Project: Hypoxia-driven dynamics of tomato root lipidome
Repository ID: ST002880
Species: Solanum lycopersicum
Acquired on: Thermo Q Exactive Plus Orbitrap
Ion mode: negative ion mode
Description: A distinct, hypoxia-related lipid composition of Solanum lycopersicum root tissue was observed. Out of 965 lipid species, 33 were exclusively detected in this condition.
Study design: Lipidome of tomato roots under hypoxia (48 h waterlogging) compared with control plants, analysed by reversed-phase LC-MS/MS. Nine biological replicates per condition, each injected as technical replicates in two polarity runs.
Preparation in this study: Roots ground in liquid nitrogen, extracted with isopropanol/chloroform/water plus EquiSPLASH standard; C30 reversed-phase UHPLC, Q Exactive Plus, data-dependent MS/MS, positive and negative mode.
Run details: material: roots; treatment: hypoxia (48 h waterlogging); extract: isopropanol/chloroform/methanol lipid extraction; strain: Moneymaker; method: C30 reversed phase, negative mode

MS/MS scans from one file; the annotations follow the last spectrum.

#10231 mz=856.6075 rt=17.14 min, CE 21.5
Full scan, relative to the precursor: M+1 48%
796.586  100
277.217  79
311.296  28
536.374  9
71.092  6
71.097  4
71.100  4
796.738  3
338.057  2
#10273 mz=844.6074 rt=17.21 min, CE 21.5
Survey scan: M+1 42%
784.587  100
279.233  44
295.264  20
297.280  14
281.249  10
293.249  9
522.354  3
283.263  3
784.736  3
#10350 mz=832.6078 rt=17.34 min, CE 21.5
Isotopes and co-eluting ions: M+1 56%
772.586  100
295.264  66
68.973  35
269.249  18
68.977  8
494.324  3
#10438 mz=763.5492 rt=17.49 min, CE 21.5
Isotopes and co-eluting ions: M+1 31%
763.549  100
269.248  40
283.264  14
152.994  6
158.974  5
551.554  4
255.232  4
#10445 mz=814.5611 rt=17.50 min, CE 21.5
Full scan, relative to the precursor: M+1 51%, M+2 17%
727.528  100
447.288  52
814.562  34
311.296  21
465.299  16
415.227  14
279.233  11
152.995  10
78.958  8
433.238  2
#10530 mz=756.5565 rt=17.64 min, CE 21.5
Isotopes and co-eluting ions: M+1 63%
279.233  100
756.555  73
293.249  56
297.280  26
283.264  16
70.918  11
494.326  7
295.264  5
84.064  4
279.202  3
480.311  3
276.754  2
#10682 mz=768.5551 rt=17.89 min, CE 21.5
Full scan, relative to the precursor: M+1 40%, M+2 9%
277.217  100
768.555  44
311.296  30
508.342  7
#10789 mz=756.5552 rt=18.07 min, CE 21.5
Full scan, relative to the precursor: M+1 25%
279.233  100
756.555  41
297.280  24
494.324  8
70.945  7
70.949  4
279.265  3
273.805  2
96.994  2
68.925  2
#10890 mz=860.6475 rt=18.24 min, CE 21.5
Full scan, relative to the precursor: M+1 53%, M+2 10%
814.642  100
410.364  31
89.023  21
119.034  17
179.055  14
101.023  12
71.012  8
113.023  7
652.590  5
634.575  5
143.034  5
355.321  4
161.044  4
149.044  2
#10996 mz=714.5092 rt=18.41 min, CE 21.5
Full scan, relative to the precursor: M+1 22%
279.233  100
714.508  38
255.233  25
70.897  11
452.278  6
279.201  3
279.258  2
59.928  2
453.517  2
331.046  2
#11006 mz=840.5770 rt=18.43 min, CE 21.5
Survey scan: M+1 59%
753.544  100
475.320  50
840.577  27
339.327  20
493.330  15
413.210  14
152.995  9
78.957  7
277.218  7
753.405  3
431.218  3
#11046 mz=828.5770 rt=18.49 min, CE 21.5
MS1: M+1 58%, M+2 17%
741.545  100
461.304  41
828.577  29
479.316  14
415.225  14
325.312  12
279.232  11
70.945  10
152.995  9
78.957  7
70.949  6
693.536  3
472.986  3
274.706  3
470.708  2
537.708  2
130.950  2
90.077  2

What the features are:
10231 (856.6075): Fragments are those of a phosphatidylcholine. Mass fits PC 18:3_20:0, C46H86NO8P, as [M+HCOO]-. Double-bond positions are not determined.
10273 (844.6074): PC 37:2, C45H86NO8P, [M+HCOO]-; phosphatidylcholine by its class-specific fragments. Only the total of carbons and double bonds is known.
10350 (832.6078): Head-group and chain ions give phosphatidylcholine: PC 17:0_19:1, C44H86NO8P, [M+HCOO]-.
10438 (763.5492): Ion C41H80O10P-, likely [M-H]- of C41H81O10P; structure open. Likely class: Glycerophospholipids. (p = 0.97)
10445 (814.5611): PS 18:2_20:0, C44H82NO10P, [M-H]-; phosphatidylserine by its class-specific fragments.
10530 (756.5565): The ion is C42H79NO8P-. Likely class: Glycerophospholipids.
10682 (768.5551): phosphatidylethanolamine; PE 18:3_20:0; C43H80NO8P; [M-H]-.
10789 (756.5552): The ion is C42H79NO8P-. (p = 1.00)
10890 (860.6475): The ion is C47H90NO12-. Likely class: Sphingolipids.
10996 (714.5092): Ion C39H73NO8P-, likely [M-H]- of C39H74NO8P; structure open. Likely class: Glycerophospholipids. (p = 0.96)
11006 (840.5770): Ion C46H83NO10P-, likely [M-H]- of C46H84NO10P; structure open.
11046 (828.5770): Ion C45H83NO10P-, likely [M-H]- of C45H84NO10P; structure open. Likely class: Glycerophospholipids.
